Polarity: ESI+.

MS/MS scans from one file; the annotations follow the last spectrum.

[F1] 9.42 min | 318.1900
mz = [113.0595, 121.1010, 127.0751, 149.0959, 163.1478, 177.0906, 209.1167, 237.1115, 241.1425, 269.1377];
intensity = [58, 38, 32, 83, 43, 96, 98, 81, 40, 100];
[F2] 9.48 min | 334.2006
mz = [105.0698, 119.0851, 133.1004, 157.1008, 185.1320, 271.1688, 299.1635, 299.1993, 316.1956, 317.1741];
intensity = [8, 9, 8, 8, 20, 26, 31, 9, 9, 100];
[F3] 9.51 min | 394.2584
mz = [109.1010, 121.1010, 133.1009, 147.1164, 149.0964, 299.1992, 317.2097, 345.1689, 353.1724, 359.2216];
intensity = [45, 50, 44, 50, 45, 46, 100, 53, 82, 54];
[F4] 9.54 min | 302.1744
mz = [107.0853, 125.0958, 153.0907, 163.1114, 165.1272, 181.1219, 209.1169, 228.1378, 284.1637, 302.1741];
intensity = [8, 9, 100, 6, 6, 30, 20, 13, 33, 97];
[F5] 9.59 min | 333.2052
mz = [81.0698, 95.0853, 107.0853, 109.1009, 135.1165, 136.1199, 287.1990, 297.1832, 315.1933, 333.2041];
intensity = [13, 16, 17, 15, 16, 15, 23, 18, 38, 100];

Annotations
F1 (318.1900): Likely formula C15H24O6 ([M+NH4]+, ion C15H28NO6+).
Assigned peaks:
- 113.0595 C6H9O2+
- 121.1010 C9H13+
- 127.0751 C7H11O2+
- 149.0959 C10H13O+
- 163.1478 C12H19+
- 209.1167 C12H17O3+
- 237.1115 C13H17O4+ (C2H11NO2 lost)
- 241.1425 C13H21O4+ (C2H7NO2 lost)
- 269.1377 C14H21O5+ (CH7NO lost)
F2 (334.2006): Likely formula C19H24O4 ([M+NH4]+, ion C19H28NO4+).
Assigned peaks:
- 105.0698 C8H9+
- 119.0851 C9H11+
- 133.1004 C10H13+
- 157.1008 C12H13+
- 185.1320 C14H17+
- 271.1688 C18H23O2+ (CH5NO2 lost)
- 299.1635 C19H23O3+ (H2O + NH3 lost)
- 317.1741 C19H25O4+ (NH3 lost)
F3 (394.2584): The ion is C22H36NO5+.
Assigned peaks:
- 109.1010 C8H13+
- 121.1010 C9H13+
- 133.1009 C10H13+
- 147.1164 C11H15+
- 149.0964 C10H13O+
- 299.1992 C20H27O2+ (C2H9NO3 lost)
- 317.2097 C20H29O3+ (C2H7NO2 lost)
- 359.2216 C22H31O4+ (H2O + NH3 lost)
F4 (302.1744): The ion is C18H24NO3+.
Assigned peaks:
- 107.0853 C8H11+
- 125.0958 C8H13O+
- 153.0907 C9H13O2+
- 163.1114 C11H15O+
- 165.1272 C11H17O+
- 181.1219 C11H17O2+
- 209.1169 C12H17O3+ (C6H7N lost)
- 228.1378 C15H18NO+ (C3H6O2 lost)
- 284.1637 C18H22NO2+ (H2O lost)
- 302.1741 C18H24NO3+ (precursor)
F5 (333.2052): Level 3: related to the [M+H-2H2O]+ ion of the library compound, CC1CCC2(CO)C(C(=O)O)=CCCC2C1(C)CCC(CO)CCO, with +O -H2 (+13.9793 Da). Ion formula C20H29O4+. The scaffold is a hypothesis.
Assigned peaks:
- 81.0698 C6H9+
- 95.0853 C7H11+
- 107.0853 C8H11+
- 109.1009 C8H13+
- 135.1165 C10H15+
- 287.1990 C19H27O2+ (CH2O2 lost)
- 297.1832 C20H25O2+ (2 H2O lost)
- 315.1933 C20H27O3+ (H2O lost)
- 333.2041 C20H29O4+ (precursor)
